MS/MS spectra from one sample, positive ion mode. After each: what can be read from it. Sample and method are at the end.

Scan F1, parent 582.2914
136.0757	789	C8H10NO+
188.0702	568	C11H10NO2+
205.0971	628	C11H13N2O2+
215.1379	220	C10H19N2O3+
229.1522	598
245.0937	160	C16H11N3+•
249.1587	914	C14H21N2O2+
258.1577	258	C15H20N3O+
277.1537	500	C15H21N2O3+
286.1540	167	C16H20N3O2+
300.1919	204	C14H26N3O4+
306.1440	999	C15H20N3O4+
307.1467	163
378.2015	212	C19H28N3O5+
Annotation: Likely formula C30H39N5O7 ([M+H]+, ion C30H40N5O7+). RT = 4.6 min.
Chance of each structure for C30H39N5O7 [M+H]+: CCC(C)C(NC(=O)C(N)Cc1ccc(O)cc1)C(=O)NC(C(=O)NC(Cc1c[nH]c2ccccc12)C(=O)O)C(C)O (in silico), p=9%; CC(C)CC(NC(=O)C(N)Cc1ccc(O)cc1)C(=O)NC(C(=O)NC(Cc1c[nH]c2ccccc12)C(=O)O)C(C)O (in silico), p=6%; none of these, p=85%

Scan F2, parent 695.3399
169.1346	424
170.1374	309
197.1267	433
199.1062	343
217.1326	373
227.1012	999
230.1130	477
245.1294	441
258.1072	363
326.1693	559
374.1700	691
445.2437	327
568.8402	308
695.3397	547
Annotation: No annotation. RT = 4.7 min

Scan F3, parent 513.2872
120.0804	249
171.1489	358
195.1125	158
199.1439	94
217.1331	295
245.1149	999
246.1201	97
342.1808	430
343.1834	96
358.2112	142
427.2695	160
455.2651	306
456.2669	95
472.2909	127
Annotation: No confident match or formula. RT = 4.8 min

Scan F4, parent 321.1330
103.0544	46	C8H7+
159.0431	443	C10H7O2+
160.0468	120
177.0536	249	C10H9O3+
195.0643	71	C10H11O4+ (*c1c(O)c2c(c(C)c1OC)COC2=O)
207.0641	999	C11H11O4+ (*Cc1c(O)c2c(c(C)c1OC)COC2=O)
208.0679	138
Annotation: Putatively mycophenolic acid (C17H20O6, [M+H]+): COc1c(C)c2c(c(O)c1CC=C(C)CCC(=O)O)C(=O)OC2. RT = 4.9 min

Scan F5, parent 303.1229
103.0548	41	C8H7+
159.0442	650	C10H7O2+
160.0468	82
177.0544	298	C10H9O3+
179.0701	49	C10H11O3+
195.0652	95	C10H11O4+
207.0648	999	C11H11O4+ (loss of C6H8O)
208.0683	170
285.1117	49	C17H17O4+ (loss of H2O)
Annotation: mycophenolic acid, COc1c(C)c2c(c(O)c1CC=C(C)CCC(=O)O)C(=O)OC2 or a close isomer (C17H20O6, [M+H-H2O]+). RT = 4.9 min.
Chance of each structure for C17H20O6 [M+H-H2O]+: mycophenolic acid, COc1c(C)c2c(c(O)c1CC=C(C)CCC(=O)O)C(=O)OC2, p=43%; COc1c(C)c2c(c(O)c1CC=C(C)CCC(=O)O)CC(=O)O2, p=3%; none of these, p=54%

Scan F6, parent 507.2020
116.0702	115	C5H10NO2+
283.1194	305
284.1235	87
311.1495	728
312.1540	291
377.1259	188
393.1236	85	C17H21N4O5S+
404.1366	196	C18H22N5O4S+
418.1535	382	C19H24N5O4S+ (loss of C3H7NO2)
449.1956	90	C20H29N6O4S+ (loss of C2H2O2)
461.1963	999	C21H29N6O4S+ (loss of CH2O2)
462.1987	239
463.2030	91
507.1999	581	C22H31N6O6S+ (precursor)
Annotation: Likely formula C22H30N6O6S ([M+H]+, ion C22H31N6O6S+). RT = 5.2 min.
Chance of each structure for C22H30N6O6S [M+H]+: CCCc1nn(C)c2c(=O)[nH]c(-c3cc(S(=O)(=O)NCCN(C)CC(=O)O)ccc3OCC)nc12 (in silico), p=13%; none of these, p=87%

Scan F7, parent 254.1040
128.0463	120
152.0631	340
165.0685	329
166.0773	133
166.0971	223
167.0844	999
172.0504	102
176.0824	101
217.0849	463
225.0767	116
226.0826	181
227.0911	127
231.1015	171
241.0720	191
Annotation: Unassigned. RT = 5.2 min

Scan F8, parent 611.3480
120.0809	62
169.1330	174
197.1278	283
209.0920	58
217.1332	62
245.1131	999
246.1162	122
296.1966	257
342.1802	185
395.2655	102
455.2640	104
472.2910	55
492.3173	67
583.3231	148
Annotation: Not annotated. RT = 5.4 min

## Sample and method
The study covers: Homo sapiens, Rattus norvegicus
Instrument: maXis
Preparation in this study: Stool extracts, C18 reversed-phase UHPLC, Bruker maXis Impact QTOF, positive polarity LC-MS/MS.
Run details: method: C18 RP-UHPLC, positive mode, Bruker maXis Impact; material: stool
Data set: Global Stool Dataset - C18-LC-MS/MS Positive polarity
